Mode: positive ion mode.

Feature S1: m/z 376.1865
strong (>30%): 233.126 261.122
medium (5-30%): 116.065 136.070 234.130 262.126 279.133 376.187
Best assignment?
Main product ions: 261.122 C14H17N2O3+, 233.126 C13H17N2O2+, 136.070 C3H10N3O3+. Likely formula C19H25N3O5 ([M+H]+, ion C19H26N3O5+). Estimated probability 0.93. Retention time: 1.2 min.
Possible structures for C19H25N3O5 [M+H]+ (probability): 46% Pro-Tyr-Pro, O=C(NC(Cc1ccc(O)cc1)C(=O)N1CCCC1C(=O)O)C1CCCN1; 6% Tyr-Pro-Pro, NC(Cc1ccc(O)cc1)C(=O)N1CCCC1C(=O)N1CCCC1C(=O)O; 48% not listed

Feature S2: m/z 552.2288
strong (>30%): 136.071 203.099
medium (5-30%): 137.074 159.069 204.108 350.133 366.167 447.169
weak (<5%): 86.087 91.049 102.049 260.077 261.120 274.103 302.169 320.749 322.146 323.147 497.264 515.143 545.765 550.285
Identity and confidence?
Main product ions: 350.133 C16H20N3O6+, 136.071 C3H10N3O3+. Likely formula C24H33N5O10 ([M+H]+, ion C24H34N5O10+). Estimated probability 0.91. Retention time: 1.1 min.
Possible structures for C24H33N5O10 [M+H]+ (probability): 54% CC(NC(=O)C(N)CC(=O)O)C(=O)NC(Cc1ccc(O)cc1)C(=O)N1CCCC1C(=O)NC(CO)C(=O)O; 46% not listed

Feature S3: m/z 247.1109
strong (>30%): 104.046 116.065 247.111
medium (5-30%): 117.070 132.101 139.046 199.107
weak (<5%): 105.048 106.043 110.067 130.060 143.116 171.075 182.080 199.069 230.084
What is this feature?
Fragments: 199.107 C9H15N2O3+, 182.080 C9H12NO3+, 132.101 C6H14NO2+. Tentative composition C10H19N2O3S+. Estimated probability 0.58. Retention time: 0.6 min.
Possible structures for C10H18N2O3S [M+H]+ (probability): 48% Methionylproline, CSCCC(N)C(=O)N1CCCC1C(=O)O; 52% not listed

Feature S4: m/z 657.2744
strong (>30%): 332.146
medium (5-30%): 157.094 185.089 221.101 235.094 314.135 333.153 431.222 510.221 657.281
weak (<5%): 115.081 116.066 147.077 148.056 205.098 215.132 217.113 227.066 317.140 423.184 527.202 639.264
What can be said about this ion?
Fragments: 639.264 C27H39N6O12+, 314.135 C13H20N3O6+, 221.101 C9H17O6+. Likely formula C27H40N6O13 ([M+H]+, ion C27H41N6O13+). Estimated probability 0.91. Retention time: 2.3 min.
Possible structures for C27H40N6O13 [M+H]+ (probability): 22% CC(C)C(NC(=O)C(CC(=O)O)NC(=O)C1CCC(=O)N1)C(=O)N1CCCC1C(=O)NC(CO)C(=O)NC(CCC(=O)O)C(=O)O (in silico); 78% not listed

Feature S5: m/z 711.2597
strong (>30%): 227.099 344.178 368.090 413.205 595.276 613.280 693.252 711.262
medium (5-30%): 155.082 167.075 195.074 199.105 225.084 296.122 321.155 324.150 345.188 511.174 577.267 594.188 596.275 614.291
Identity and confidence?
Formula C35H40FN4O9P ([M+H]+), rings plus double bonds: 18. No structure assigned. Retention time: 1.4 min.

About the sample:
Study organism: Homo sapiens
Acquired on: maXis
Preparation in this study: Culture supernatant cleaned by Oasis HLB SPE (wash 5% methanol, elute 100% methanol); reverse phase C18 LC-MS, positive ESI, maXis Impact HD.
Sample: setting: aerobic; extract: SPE, 100% methanol elution; medium: tryptic soy broth; method: C18 reverse phase, positive ESI, maXis Impact HD; material: culture supernatant; strain: Lactobacillus reuteri CF48-3A
Study: HMP cultures full set
Tags: bacteria, cultures, gut
Repository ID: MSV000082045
